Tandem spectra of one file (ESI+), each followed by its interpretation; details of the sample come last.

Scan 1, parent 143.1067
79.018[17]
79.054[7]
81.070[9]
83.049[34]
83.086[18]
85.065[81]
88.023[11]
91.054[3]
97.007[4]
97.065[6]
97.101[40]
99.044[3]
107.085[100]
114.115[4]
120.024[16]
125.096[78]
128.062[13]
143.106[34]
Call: Ion formula C8H15O2+; adduct and structure open. It comes off at 3.4 min.
Peak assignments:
  79.054: C6H7+ (C2H8O2 lost)
  81.070: C6H9+ (C2H6O2 lost)
  83.049: C5H7O+ (C3H8O lost)
  83.086: C6H11+ (C2H4O2 lost)
  85.065: C5H9O+ (C3H6O lost)
  97.065: C6H9O+ (C2H6O lost)
  97.101: C7H13+ (CH2O2 lost)
  107.085: C8H11+ (2 H2O lost)
  125.096: C8H13O+ (H2O lost)
  143.106: C8H15O2+ (precursor)

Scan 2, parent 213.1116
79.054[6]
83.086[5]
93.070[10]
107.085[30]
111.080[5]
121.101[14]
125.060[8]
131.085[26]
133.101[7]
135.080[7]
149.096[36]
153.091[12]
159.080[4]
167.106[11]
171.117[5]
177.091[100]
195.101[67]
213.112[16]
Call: C11H17O4+; most likely C11H16O4 as [M+H]+. No structure assigned. It comes off at 3.4 min.
Peak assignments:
  79.054: C6H7+
  83.086: C6H11+
  93.070: C7H9+
  107.085: C8H11+
  111.080: C7H11O+
  121.101: C9H13+ (C2H4O4 lost)
  125.060: C7H9O2+ (C4H8O2 lost)
  131.085: C10H11+ (CH6O4 lost)
  133.101: C10H13+ (CH4O4 lost)
  135.080: C9H11O+ (C2H6O3 lost)
  149.096: C10H13O+ (CH2O2 + H2O lost)
  153.091: C9H13O2+ (C2H4O2 lost)
  159.080: C11H11O+ (3 H2O lost)
  167.106: C10H15O2+ (CH2O2 lost)
  177.091: C11H13O2+ (2 H2O lost)
  195.101: C11H15O3+ (H2O lost)
  213.112: C11H17O4+ (precursor)

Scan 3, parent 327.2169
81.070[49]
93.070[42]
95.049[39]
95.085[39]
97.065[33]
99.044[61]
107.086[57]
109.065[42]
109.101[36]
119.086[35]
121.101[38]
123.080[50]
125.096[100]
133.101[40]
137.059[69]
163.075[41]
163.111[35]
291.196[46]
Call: C18H31O5+; most likely C18H30O5 as [M+H]+. No structure assigned. It comes off at 3.3 min.
Peak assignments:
  81.070: C6H9+
  93.070: C7H9+
  95.049: C6H7O+
  95.085: C7H11+
  97.065: C6H9O+
  99.044: C5H7O2+
  107.086: C8H11+
  109.065: C7H9O+
  109.101: C8H13+
  119.086: C9H11+
  121.101: C9H13+
  123.080: C8H11O+
  125.096: C8H13O+
  133.101: C10H13+
  137.059: C8H9O2+
  163.075: C10H11O2+
  163.111: C11H15O+
  291.196: C18H27O3+ (2 H2O lost)

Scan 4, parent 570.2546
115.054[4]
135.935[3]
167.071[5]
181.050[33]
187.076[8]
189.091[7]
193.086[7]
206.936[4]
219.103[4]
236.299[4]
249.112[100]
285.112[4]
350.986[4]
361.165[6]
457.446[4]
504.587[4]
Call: C27H40NO12+; most likely C27H36O12 as [M+NH4]+. No structure assigned. It comes off at 3.2 min.
Peak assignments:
  167.071: C9H11O3+
  181.050: C9H9O4+
  187.076: C12H11O2+
  189.091: C12H13O2+
  193.086: C11H13O3+
  249.112: C14H17O4+
  285.112: C17H17O4+
  361.165: C20H25O6+

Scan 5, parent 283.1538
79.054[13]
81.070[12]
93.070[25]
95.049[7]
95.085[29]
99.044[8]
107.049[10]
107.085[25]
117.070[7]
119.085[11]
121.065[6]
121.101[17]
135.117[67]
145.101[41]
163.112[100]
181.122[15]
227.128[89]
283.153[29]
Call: Ion formula C15H23O5+; adduct and structure open. It comes off at 3.5 min.
Peak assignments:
  79.054: C6H7+
  81.070: C6H9+
  93.070: C7H9+
  95.049: C6H7O+
  95.085: C7H11+
  99.044: C5H7O2+
  107.049: C7H7O+
  107.085: C8H11+
  117.070: C9H9+
  119.085: C9H11+
  121.065: C8H9O+
  121.101: C9H13+
  135.117: C10H15+
  145.101: C11H13+
  163.112: C11H15O+
  181.122: C11H17O2+
  227.128: C12H19O4+ (C3H4O lost)
  283.153: C15H23O5+ (precursor)

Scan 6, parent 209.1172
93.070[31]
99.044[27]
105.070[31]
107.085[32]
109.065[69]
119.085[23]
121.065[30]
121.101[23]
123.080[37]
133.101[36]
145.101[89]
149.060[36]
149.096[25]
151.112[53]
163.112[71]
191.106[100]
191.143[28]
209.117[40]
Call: Ion formula C12H17O3+; adduct and structure open. It comes off at 3.4 min.
Peak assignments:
  93.070: C7H9+
  99.044: C5H7O2+
  105.070: C8H9+
  107.085: C8H11+
  109.065: C7H9O+
  119.085: C9H11+ (C3H6O3 lost)
  121.065: C8H9O+ (C4H8O2 lost)
  121.101: C9H13+ (C3H4O3 lost)
  123.080: C8H11O+ (C4H6O2 lost)
  133.101: C10H13+ (C2H4O3 lost)
  145.101: C11H13+ (CH2O2 + H2O lost)
  149.060: C9H9O2+ (C3H8O lost)
  149.096: C10H13O+ (C2H4O2 lost)
  151.112: C10H15O+ (C2H2O2 lost)
  163.112: C11H15O+ (CH2O2 lost)
  191.106: C12H15O2+ (H2O lost)
  209.117: C12H17O3+ (precursor)

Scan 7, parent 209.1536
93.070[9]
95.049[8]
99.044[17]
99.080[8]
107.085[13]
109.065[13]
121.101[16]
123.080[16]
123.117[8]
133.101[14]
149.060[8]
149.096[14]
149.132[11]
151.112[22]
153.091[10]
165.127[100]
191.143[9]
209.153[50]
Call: Ion formula C13H21O2+; adduct and structure open. It comes off at 3.5 min.
Peak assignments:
  93.070: C7H9+
  95.049: C6H7O+
  99.044: C5H7O2+
  99.080: C6H11O+
  107.085: C8H11+
  109.065: C7H9O+
  121.101: C9H13+ (C4H8O2 lost)
  123.080: C8H11O+ (C5H10O lost)
  123.117: C9H15+ (C4H6O2 lost)
  133.101: C10H13+ (C3H8O2 lost)
  149.096: C10H13O+ (C3H8O lost)
  149.132: C11H17+ (C2H4O2 lost)
  151.112: C10H15O+ (C3H6O lost)
  153.091: C9H13O2+ (C4H8 lost)
  165.127: C11H17O+ (C2H4O lost)
  191.143: C13H19O+ (H2O lost)
  209.153: C13H21O2+ (precursor)

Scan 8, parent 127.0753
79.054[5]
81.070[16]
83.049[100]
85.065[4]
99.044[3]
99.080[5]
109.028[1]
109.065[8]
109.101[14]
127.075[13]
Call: Ion formula C7H11O2+; adduct and structure open. It comes off at 3.5 min.
Peak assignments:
  79.054: C6H7+ (CH4O2 lost)
  81.070: C6H9+ (CH2O2 lost)
  83.049: C5H7O+ (C2H4O lost)
  99.080: C6H11O+ (CO lost)
  109.065: C7H9O+ (H2O lost)
  127.075: C7H11O2+ (precursor)

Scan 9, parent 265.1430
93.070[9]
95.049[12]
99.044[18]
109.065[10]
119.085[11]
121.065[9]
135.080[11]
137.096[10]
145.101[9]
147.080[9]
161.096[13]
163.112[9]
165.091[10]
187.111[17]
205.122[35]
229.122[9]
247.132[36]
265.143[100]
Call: Ion formula C15H21O4+; adduct and structure open. It comes off at 3.4 min.
Peak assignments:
  93.070: C7H9+
  95.049: C6H7O+
  99.044: C5H7O2+
  109.065: C7H9O+
  119.085: C9H11+
  121.065: C8H9O+
  135.080: C9H11O+
  137.096: C9H13O+
  145.101: C11H13+
  147.080: C10H11O+
  161.096: C11H13O+
  163.112: C11H15O+
  165.091: C10H13O2+
  187.111: C13H15O+ (C2H6O3 lost)
  205.122: C13H17O2+ (C2H4O2 lost)
  229.122: C15H17O2+ (2 H2O lost)
  247.132: C15H19O3+ (H2O lost)
  265.143: C15H21O4+ (precursor)

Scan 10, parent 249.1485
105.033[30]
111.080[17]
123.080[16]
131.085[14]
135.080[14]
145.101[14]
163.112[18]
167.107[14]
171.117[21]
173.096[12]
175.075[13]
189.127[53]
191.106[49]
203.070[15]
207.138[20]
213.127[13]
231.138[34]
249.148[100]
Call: Ion formula C15H21O3+; adduct and structure open. It comes off at 3.2 min.
Peak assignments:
  105.033: C7H5O+
  111.080: C7H11O+
  123.080: C8H11O+
  131.085: C10H11+
  135.080: C9H11O+
  145.101: C11H13+
  163.112: C11H15O+ (C4H6O2 lost)
  167.107: C10H15O2+ (C5H6O lost)
  171.117: C13H15+ (C2H6O3 lost)
  173.096: C12H13O+ (C3H8O2 lost)
  175.075: C11H11O2+ (C4H10O lost)
  189.127: C13H17O+ (C2H4O2 lost)
  191.106: C12H15O2+ (C3H6O lost)
  207.138: C13H19O2+ (C2H2O lost)
  213.127: C15H17O+ (2 H2O lost)
  231.138: C15H19O2+ (H2O lost)
  249.148: C15H21O3+ (precursor)

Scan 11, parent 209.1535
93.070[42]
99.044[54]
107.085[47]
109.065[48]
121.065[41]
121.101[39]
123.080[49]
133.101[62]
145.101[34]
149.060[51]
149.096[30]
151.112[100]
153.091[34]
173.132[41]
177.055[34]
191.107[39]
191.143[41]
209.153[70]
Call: Ion formula C13H21O2+; adduct and structure open. It comes off at 3.4 min.
Peak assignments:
  93.070: C7H9+
  99.044: C5H7O2+
  107.085: C8H11+
  109.065: C7H9O+
  121.065: C8H9O+ (C5H12O lost)
  121.101: C9H13+ (C4H8O2 lost)
  123.080: C8H11O+ (C5H10O lost)
  133.101: C10H13+ (C3H8O2 lost)
  145.101: C11H13+ (C2H8O2 lost)
  149.096: C10H13O+ (C3H8O lost)
  151.112: C10H15O+ (C3H6O lost)
  153.091: C9H13O2+ (C4H8 lost)
  173.132: C13H17+ (2 H2O lost)
  191.143: C13H19O+ (H2O lost)
  209.153: C13H21O2+ (precursor)

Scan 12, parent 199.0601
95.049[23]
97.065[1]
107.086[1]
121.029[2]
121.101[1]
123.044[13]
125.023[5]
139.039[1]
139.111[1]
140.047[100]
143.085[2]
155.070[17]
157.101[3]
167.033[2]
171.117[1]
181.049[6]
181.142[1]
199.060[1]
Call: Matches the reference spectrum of Syringic acid. Formula C9H10O5, ion [M+H]+, structure COc1cc(C(=O)O)cc(OC)c1O. Belongs to Benzene and substituted derivatives. It comes off at 3.3 min.
Peak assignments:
  95.049: C6H7O+
  121.029: C7H5O2+ (C2H6O3 lost)
  123.044: C7H7O2+ (C2H4O3 lost)
  125.023: C6H5O3+ (C3H6O2 lost)
  139.039: C7H7O3+ (C2H4O2 lost)
  140.047: C7H8O3+•
  155.070: C8H11O3+ (CO2 lost)
  167.033: C8H7O4+ (CH4O lost)
  181.049: C9H9O4+ (H2O lost)
  199.060: C9H11O5+ (precursor)

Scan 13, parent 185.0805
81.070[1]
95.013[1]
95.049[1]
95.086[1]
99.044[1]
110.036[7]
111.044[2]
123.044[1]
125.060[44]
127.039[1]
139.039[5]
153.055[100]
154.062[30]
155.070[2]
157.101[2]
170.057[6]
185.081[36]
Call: 3,4,5-Trimethoxyphenol, C9H12O4, [M+H]+, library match (level 2). SMILES COc1cc(O)cc(OC)c1OC. Belongs to Benzenoids / Phenols. It comes off at 3.3 min.
Peak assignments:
  111.044: C6H7O2+ (C3H6O2 lost)
  123.044: C7H7O2+ (C2H6O2 lost)
  125.060: C7H9O2+ (C2H4O2 lost)
  127.039: C6H7O3+ (C3H6O lost)
  139.039: C7H7O3+ (C2H6O lost)
  153.055: C8H9O3+ (CH4O lost)
  154.062: C8H10O3+•
  155.070: C8H11O3+ (CH2O lost)
  185.081: C9H13O4+ (precursor)

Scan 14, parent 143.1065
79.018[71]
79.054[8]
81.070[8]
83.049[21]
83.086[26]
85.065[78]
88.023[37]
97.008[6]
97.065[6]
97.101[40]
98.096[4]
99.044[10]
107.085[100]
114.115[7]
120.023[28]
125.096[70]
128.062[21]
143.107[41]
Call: C8H15O2+; most likely C8H14O2 as [M+H]+. No structure assigned. It comes off at 3.2 min.
Peak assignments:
  79.054: C6H7+ (C2H8O2 lost)
  81.070: C6H9+ (C2H6O2 lost)
  83.049: C5H7O+ (C3H8O lost)
  83.086: C6H11+ (C2H4O2 lost)
  85.065: C5H9O+ (C3H6O lost)
  97.065: C6H9O+ (C2H6O lost)
  97.101: C7H13+ (CH2O2 lost)
  99.044: C5H7O2+ (C3H8 lost)
  107.085: C8H11+ (2 H2O lost)
  125.096: C8H13O+ (H2O lost)
  143.107: C8H15O2+ (precursor)
Chance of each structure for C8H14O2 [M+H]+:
  octane-2,7-dione, CC(=O)CCCCC(C)=O 0.08
  3-methylheptane-2,6-dione, CC(=O)CCC(C)C(C)=O 0.04
  2-methyl-6-oxoheptanal, CC(=O)CCCC(C)C=O 0.03
  something else 0.85

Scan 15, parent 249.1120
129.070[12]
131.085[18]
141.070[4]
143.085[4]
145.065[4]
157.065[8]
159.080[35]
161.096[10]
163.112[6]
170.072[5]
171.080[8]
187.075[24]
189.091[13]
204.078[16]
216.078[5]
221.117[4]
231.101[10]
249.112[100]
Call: Ion formula C14H17O4+; adduct and structure open. It comes off at 3.3 min.
Peak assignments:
  129.070: C10H9+
  131.085: C10H11+
  141.070: C11H9+
  143.085: C11H11+
  145.065: C10H9O+
  157.065: C11H9O+ (C3H8O3 lost)
  159.080: C11H11O+ (C3H6O3 lost)
  161.096: C11H13O+ (C3H4O3 lost)
  163.112: C11H15O+ (C3H2O3 lost)
  170.072: C12H10O+•
  171.080: C12H11O+ (C2H6O3 lost)
  187.075: C12H11O2+ (C2H6O2 lost)
  189.091: C12H13O2+ (C2H4O2 lost)
  204.078: C12H12O3+•
  216.078: C13H12O3+•
  221.117: C13H17O3+ (CO lost)
  231.101: C14H15O3+ (H2O lost)
  249.112: C14H17O4+ (precursor)

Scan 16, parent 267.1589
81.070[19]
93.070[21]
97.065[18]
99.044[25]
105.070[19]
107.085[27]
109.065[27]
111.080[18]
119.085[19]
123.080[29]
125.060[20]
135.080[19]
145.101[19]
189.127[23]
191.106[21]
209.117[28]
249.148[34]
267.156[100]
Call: Unassigned. It comes off at 3.4 min.

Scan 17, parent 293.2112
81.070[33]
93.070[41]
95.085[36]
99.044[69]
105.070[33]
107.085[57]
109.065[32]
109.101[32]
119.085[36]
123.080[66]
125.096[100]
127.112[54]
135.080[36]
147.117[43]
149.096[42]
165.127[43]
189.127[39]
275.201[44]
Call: Ion formula C18H29O3+; adduct and structure open. Likely class: Fatty Acyls. It comes off at 3.4 min.
Peak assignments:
  81.070: C6H9+
  93.070: C7H9+
  95.085: C7H11+
  99.044: C5H7O2+
  105.070: C8H9+
  107.085: C8H11+
  109.065: C7H9O+
  109.101: C8H13+
  119.085: C9H11+
  123.080: C8H11O+
  125.096: C8H13O+
  127.112: C8H15O+
  135.080: C9H11O+
  147.117: C11H15+
  149.096: C10H13O+
  165.127: C11H17O+
  189.127: C13H17O+
  275.201: C18H27O2+ (H2O lost)

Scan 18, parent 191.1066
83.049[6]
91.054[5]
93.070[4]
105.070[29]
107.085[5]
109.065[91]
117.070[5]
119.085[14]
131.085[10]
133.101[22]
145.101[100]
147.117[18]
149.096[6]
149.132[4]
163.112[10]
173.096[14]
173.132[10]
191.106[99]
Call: Ion formula C12H15O2+; adduct and structure open. It comes off at 3.4 min.
Peak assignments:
  83.049: C5H7O+
  91.054: C7H7+
  105.070: C8H9+ (C4H6O2 lost)
  107.085: C8H11+ (C4H4O2 lost)
  109.065: C7H9O+ (C5H6O lost)
  117.070: C9H9+ (C3H6O2 lost)
  119.085: C9H11+ (C3H4O2 lost)
  131.085: C10H11+ (C2H4O2 lost)
  133.101: C10H13+ (C2H2O2 lost)
  145.101: C11H13+ (CH2O2 lost)
  147.117: C11H15+ (CO2 lost)
  149.096: C10H13O+ (C2H2O lost)
  163.112: C11H15O+ (CO lost)
  173.096: C12H13O+ (H2O lost)
  191.106: C12H15O2+ (precursor)

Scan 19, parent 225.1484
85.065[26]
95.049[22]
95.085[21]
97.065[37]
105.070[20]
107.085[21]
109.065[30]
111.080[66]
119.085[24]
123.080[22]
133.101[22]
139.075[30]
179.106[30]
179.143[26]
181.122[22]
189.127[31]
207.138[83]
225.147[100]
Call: C13H21O3+; most likely C13H20O3 as [M+H]+. No structure assigned. It comes off at 3.2 min.
Peak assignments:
  85.065: C5H9O+
  95.049: C6H7O+
  95.085: C7H11+
  97.065: C6H9O+
  105.070: C8H9+
  107.085: C8H11+
  109.065: C7H9O+
  111.080: C7H11O+
  119.085: C9H11+
  123.080: C8H11O+
  133.101: C10H13+ (C3H8O3 lost)
  139.075: C8H11O2+ (C5H10O lost)
  179.106: C11H15O2+ (C2H6O lost)
  179.143: C12H19O+ (CH2O2 lost)
  181.122: C11H17O2+ (C2H4O lost)
  189.127: C13H17O+ (2 H2O lost)
  207.138: C13H19O2+ (H2O lost)
  225.147: C13H21O3+ (precursor)
Chance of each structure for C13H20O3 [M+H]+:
  8-methyl-2,7,12-trioxatricyclo[9.4.0.03,8]pentadec-9-ene, CC12C=CC3OCCCC3OC1CCCO2 0.07
  2,7,13-trioxatricyclo[10.4.0.03,8]hexadec-9-ene, C1=CC2OCCCC2OC2CCCOC2C1 0.05
  something else 0.88

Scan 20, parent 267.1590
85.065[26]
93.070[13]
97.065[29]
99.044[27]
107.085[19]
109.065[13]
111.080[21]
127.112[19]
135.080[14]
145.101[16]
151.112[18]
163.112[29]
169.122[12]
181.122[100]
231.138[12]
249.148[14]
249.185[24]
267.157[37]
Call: Ion formula C15H23O4+; adduct and structure open. It comes off at 3.2 min.
Peak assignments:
  85.065: C5H9O+
  93.070: C7H9+
  97.065: C6H9O+
  99.044: C5H7O2+
  107.085: C8H11+
  109.065: C7H9O+
  111.080: C7H11O+
  127.112: C8H15O+
  135.080: C9H11O+
  145.101: C11H13+
  151.112: C10H15O+
  163.112: C11H15O+
  169.122: C10H17O2+ (C5H6O2 lost)
  181.122: C11H17O2+ (C4H6O2 lost)
  231.138: C15H19O2+ (2 H2O lost)
  249.148: C15H21O3+ (H2O lost)
  267.157: C15H23O4+ (precursor)

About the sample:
Organism listed for the study: Homo sapiens
Acquired on: Q Exactive
Study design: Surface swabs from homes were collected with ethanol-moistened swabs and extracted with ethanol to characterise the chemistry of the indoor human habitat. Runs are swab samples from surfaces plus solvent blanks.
Extract: ethanol
Setting: house
Material: surface swab
Data set: Homechem LCMS data
Repository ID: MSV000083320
